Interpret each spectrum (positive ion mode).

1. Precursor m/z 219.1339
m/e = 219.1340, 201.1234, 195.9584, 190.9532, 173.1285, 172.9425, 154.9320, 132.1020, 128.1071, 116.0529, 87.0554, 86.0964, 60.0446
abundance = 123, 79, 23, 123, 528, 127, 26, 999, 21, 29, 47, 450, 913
C9H18N2O4, seen as [M+H]+. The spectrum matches Serylleucine, CC(C)CC(NC(=O)C(N)CO)C(=O)O (MSI level 2). Regioisomers cannot be ruled out by MS2. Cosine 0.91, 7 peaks. RT = 2.3 min

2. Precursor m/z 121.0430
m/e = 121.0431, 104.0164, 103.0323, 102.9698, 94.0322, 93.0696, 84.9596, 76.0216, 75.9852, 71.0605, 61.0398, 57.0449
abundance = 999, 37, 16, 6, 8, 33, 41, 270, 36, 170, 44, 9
Ion C3H9N2OS+, likely [M+H]+ of C3H8N2OS; structure open. (p = 0.95). RT = 1.7 min.
Chance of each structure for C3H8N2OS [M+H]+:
1-ethyl-1-sulfanylurea, CCN(S)C(N)=O (0.11)
CN(C)C(=N)SO (in silico) (0.11)
something else (0.78)

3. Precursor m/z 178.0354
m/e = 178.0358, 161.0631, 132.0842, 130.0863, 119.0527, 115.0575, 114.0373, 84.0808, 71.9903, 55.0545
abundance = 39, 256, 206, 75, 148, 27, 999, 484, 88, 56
sulforaphane, C[S+]([O-])CCCCN=C=S; C6H11NOS2, [M+H]+. No standard was run. Likely class: Sulfoxides. (p = 0.93). RT = 2.3 min.
Chance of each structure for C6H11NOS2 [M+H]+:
sulforaphane, C[S+]([O-])CCCCN=C=S (0.93)
something else (0.07)

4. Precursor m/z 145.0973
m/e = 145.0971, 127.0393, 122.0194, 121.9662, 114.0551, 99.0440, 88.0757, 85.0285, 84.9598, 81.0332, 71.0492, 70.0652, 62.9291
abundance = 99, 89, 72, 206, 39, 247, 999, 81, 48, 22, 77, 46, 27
Ion C6H13N2O2+, likely [M+H]+ of C6H12N2O2; structure open. (p = 0.99). RT = 2.1 min.
Chance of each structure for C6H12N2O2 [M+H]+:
N-methylmorpholine-4-carboxamide, CNC(=O)N1CCOCC1 (0.47)
something else (0.53)

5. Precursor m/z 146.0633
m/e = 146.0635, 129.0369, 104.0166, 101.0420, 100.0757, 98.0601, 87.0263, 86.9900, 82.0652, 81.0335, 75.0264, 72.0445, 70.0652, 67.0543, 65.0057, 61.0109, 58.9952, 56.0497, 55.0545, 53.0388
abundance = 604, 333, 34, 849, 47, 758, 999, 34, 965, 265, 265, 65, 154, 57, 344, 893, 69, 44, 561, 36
The ion is C6H12NOS+. Likely class: Sulfoxides. (p = 1.00). RT = 1.9 min

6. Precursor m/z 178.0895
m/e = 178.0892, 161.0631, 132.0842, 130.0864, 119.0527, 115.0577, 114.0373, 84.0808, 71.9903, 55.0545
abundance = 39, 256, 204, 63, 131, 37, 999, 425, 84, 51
Ion C7H16NO2S+, likely [M+H]+ of C7H15NO2S; structure open. Likely class: Carboxylic acids and derivatives. (p = 0.93). RT = 2.3 min.
Chance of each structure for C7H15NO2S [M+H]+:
Dihomomethionine, CSCCCCC(N)C(=O)O (0.18)
something else (0.82)

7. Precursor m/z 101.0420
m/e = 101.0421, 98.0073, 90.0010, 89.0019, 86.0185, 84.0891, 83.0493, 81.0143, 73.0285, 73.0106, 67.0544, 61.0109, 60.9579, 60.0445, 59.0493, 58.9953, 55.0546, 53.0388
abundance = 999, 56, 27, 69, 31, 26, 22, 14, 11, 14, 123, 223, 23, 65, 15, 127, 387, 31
The ion is C5H9S+. May be an in-source fragment. (p = 0.99). RT = 2.0 min

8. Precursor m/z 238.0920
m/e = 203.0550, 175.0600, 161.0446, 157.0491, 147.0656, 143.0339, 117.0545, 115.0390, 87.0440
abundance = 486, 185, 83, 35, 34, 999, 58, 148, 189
Ion C8H16NO7+, likely [M+NH4]+ of C8H12O7; structure open. (p = 0.99). RT = 1.9 min.
Chance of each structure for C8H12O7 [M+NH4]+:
dimethyl (2R)-2-(formyloxymethyl)-2-hydroxybutanedioate, COC(=O)CC(O)(COC=O)C(=O)OC (0.07)
dimethyl citrate, COC(=O)CC(O)(CC(=O)O)C(=O)OC (0.06)
something else (0.87)

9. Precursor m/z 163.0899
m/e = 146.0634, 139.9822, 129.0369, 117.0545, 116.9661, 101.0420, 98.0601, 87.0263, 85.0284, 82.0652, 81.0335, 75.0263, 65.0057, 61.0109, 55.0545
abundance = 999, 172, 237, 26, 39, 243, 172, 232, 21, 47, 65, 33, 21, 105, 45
The ion is C6H15N2OS+. (p = 0.99). RT = 2.1 min.
Chance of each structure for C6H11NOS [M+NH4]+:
5-methylsulfinylpentyl nitrile, C[S+]([O-])CCCCC#N (0.23)
something else (0.77)

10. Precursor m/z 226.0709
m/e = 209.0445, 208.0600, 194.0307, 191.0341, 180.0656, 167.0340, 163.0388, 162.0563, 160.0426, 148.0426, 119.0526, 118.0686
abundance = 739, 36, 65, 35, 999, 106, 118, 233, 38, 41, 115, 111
Ion C10H12NO5+, likely [M+H]+ of C10H11NO5; structure open. Likely class: Carboxylic acids and derivatives. (p = 0.93). RT = 2.3 min.
Chance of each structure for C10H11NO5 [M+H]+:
3-carboxytyrosine, NC(Cc1ccc(O)c(C(=O)O)c1)C(=O)O (0.50)
something else (0.50)

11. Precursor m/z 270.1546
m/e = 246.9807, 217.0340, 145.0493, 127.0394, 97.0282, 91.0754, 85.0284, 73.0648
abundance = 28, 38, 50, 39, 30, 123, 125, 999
Ion C10H24NO7+, likely [M+NH4]+ of C10H20O7; structure open. (p = 0.99). RT = 2.1 min.
Chance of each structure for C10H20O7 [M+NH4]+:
2-(4-hydroxybutoxy)-6-(hydroxymethyl)oxane-3,4,5-triol, OCCCCOC1OC(CO)C(O)C(O)C1O (in silico) (0.06)
COC(C)(C)OC1OC(CO)C(O)C(O)C1O (0.05)
2,3-Butanediol glucoside, CC(O)C(C)OC1OC(CO)C(O)C(O)C1O (0.05)
something else (0.84)

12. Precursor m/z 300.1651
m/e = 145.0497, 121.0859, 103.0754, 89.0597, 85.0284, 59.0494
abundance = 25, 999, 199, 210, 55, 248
The ion is C11H26NO8+. (p = 1.00). RT = 1.9 min

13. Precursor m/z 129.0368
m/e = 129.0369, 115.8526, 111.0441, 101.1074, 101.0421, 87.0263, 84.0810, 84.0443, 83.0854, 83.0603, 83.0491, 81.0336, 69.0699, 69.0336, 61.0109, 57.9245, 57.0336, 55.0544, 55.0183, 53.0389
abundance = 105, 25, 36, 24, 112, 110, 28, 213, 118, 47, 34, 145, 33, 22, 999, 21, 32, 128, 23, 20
The ion is C6H9OS+. (p = 0.99). RT = 2.1 min.
Chance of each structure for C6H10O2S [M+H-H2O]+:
5-methylsulfanylpent-2-enoic acid, CSCCC=CC(=O)O (0.25)
5-(methylsulfanylmethyl)oxolan-2-one, CSCC1CCC(=O)O1 (0.03)
something else (0.72)

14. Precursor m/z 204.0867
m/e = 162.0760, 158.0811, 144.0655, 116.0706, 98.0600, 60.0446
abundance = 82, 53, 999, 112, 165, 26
Ion C8H14NO5+, likely [M+H]+ of C8H13NO5; structure open. Likely class: Carboxylic acids and derivatives. (p = 0.98). RT = 1.8 min.
Chance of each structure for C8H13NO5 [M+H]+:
N2-Acetyl-aminoadipate, CC(=O)NC(CCCC(=O)O)C(=O)O (0.26)
something else (0.74)

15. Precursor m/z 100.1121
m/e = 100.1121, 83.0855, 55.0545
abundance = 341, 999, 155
The ion is C6H14N+. Likely class: Organonitrogen compounds. (p = 1.00). RT = 1.8 min

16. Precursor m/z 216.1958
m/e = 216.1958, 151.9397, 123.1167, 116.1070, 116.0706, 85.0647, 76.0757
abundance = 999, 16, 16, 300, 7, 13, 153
The ion is C12H26NO2+. (p = 1.00). RT = 1.8 min

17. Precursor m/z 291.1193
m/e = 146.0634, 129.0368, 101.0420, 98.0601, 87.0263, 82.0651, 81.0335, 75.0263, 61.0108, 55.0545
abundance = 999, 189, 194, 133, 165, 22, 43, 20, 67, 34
The ion is C12H23N2O2S2+. (p = 0.97). RT = 2.0 min

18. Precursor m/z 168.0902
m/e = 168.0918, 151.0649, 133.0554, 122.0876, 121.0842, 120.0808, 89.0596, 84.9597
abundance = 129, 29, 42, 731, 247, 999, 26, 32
Not annotated. RT = 2.2 min

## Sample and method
Sample origin: Arabidopsis thaliana
Mass spectrometer: Q Exactive
Genotype: tt4-2 mutant expressing kava SPS2
Study: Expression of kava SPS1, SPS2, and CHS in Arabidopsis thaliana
Tags: kava, Piper methysticum
Accession: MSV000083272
